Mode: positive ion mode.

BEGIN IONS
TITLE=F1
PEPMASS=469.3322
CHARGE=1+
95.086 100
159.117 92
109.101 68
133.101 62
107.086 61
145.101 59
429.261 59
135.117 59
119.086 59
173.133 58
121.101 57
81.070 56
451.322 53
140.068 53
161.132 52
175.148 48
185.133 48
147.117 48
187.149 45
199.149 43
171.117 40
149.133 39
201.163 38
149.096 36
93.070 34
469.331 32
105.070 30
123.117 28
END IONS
Ion formula C30H45O4+; adduct and structure open. Likely class: Prenol lipids. Estimated probability 1.00. It comes off at 4.3 min.
Peak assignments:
81.070 C6H9+
93.070 C7H9+
95.086 C7H11+
105.070 C8H9+
107.086 C8H11+
109.101 C8H13+
119.086 C9H11+
123.117 C9H15+
133.101 C10H13+
135.117 C10H15+
145.101 C11H13+
147.117 C11H15+
149.096 C10H13O+
149.133 C11H17+
159.117 C12H15+
161.132 C12H17+
171.117 C13H15+
173.133 C13H17+
175.148 C13H19+
185.133 C14H17+
187.149 C14H19+
199.149 C15H19+
201.163 C15H21+
451.322 C30H43O3+ (H2O lost)
469.331 C30H45O4+ (precursor)

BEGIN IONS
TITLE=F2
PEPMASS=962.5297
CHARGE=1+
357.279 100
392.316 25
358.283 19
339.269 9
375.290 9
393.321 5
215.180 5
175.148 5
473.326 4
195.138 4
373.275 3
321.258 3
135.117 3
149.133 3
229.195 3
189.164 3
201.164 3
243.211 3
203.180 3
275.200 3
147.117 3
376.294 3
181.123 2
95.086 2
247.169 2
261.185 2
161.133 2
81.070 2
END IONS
No confident match or formula. It comes off at 4.3 min.

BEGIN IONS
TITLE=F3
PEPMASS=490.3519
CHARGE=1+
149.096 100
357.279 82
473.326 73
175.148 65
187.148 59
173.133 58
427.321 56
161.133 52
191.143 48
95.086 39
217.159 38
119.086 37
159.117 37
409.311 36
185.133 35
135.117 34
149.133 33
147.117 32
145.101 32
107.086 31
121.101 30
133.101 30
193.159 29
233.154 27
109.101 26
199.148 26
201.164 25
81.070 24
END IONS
Ion C29H48NO5+, likely [M+NH4]+ of C29H44O5; structure open. Estimated probability 0.97. It comes off at 4.3 min.
Peak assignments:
81.070 C6H9+
95.086 C7H11+
107.086 C8H11+
109.101 C8H13+
119.086 C9H11+
133.101 C10H13+
135.117 C10H15+
145.101 C11H13+
147.117 C11H15+
149.096 C10H13O+
149.133 C11H17+
159.117 C12H15+
161.133 C12H17+
173.133 C13H17+
175.148 C13H19+
185.133 C14H17+
187.148 C14H19+
191.143 C13H19O+
193.159 C13H21O+
199.148 C15H19+
201.164 C15H21+
217.159 C15H21O+
233.154 C15H21O2+
357.279 C24H37O2+
409.311 C28H41O2+ (CH7NO3 lost)
427.321 C28H43O3+ (CH5NO2 lost)
473.326 C29H45O5+ (NH3 lost)

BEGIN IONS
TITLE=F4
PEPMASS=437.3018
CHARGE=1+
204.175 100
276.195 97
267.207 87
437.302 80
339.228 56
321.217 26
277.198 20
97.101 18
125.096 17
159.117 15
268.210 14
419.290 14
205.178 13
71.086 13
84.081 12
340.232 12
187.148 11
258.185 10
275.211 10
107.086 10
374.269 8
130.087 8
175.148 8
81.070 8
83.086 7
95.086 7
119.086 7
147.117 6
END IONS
Formula only (level 4): ion C24H41N2O5+; adduct uncertain. It comes off at 4.3 min.
Peak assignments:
71.086 C5H11+
81.070 C6H9+
83.086 C6H11+
84.081 C5H10N+
95.086 C7H11+
97.101 C7H13+
107.086 C8H11+
119.086 C9H11+
125.096 C8H13O+
130.087 C6H12NO2+
147.117 C11H15+
159.117 C12H15+
175.148 C13H19+
187.148 C14H19+
204.175 C14H22N+
258.185 C17H24NO+
267.207 C15H27N2O2+
275.211 C17H27N2O+
276.195 C17H26NO2+
321.217 C18H29N2O3+
339.228 C18H31N2O4+ (C6H10O lost)
374.269 C23H36NO3+ (CH5NO2 lost)
419.290 C24H39N2O4+ (H2O lost)
437.302 C24H41N2O5+ (precursor)

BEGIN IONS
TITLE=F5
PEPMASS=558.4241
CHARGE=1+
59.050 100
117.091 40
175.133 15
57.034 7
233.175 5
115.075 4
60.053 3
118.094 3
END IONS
Best structure, with high confidence: PPG (9), CC(O)COC(C)COC(C)COC(C)COC(C)COC(C)COC(C)COC(C)COC(C)CO (C27H56O10, [M+NH4]+). Likely class: Organooxygen compounds. Estimated probability 0.97. It comes off at 4.3 min.
Chance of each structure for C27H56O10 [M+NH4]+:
0.97 PPG (9), CC(O)COC(C)COC(C)COC(C)COC(C)COC(C)COC(C)COC(C)COC(C)CO
0.03 not listed
Peak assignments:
57.034 C3H5O+
59.050 C3H7O+
117.091 C6H13O2+
175.133 C9H19O3+
233.175 C12H25O4+

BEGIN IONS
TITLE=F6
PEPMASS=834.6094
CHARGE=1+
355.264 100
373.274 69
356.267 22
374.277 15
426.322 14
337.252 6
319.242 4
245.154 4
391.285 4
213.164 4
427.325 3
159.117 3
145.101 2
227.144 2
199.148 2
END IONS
Ion formula C48H84NO10+; adduct and structure open. Estimated probability 0.95. It comes off at 4.3 min.
Peak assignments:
245.154 C16H21O2+
319.242 C24H31+
337.252 C24H33O+
355.264 C24H35O2+
373.274 C24H37O3+
391.285 C24H39O4+
426.322 C24H44NO5+

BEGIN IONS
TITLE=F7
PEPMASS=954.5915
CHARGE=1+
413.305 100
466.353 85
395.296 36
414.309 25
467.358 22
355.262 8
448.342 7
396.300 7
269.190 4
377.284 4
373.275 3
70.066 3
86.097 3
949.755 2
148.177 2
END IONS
No confident match or formula. It comes off at 4.3 min.

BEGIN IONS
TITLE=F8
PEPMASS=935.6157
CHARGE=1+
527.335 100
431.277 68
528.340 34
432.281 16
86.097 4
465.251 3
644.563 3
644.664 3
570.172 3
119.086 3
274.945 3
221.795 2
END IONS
No confident match or formula. It comes off at 4.3 min.

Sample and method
Organism: Mus musculus
Instrument: Q Exactive
Preparation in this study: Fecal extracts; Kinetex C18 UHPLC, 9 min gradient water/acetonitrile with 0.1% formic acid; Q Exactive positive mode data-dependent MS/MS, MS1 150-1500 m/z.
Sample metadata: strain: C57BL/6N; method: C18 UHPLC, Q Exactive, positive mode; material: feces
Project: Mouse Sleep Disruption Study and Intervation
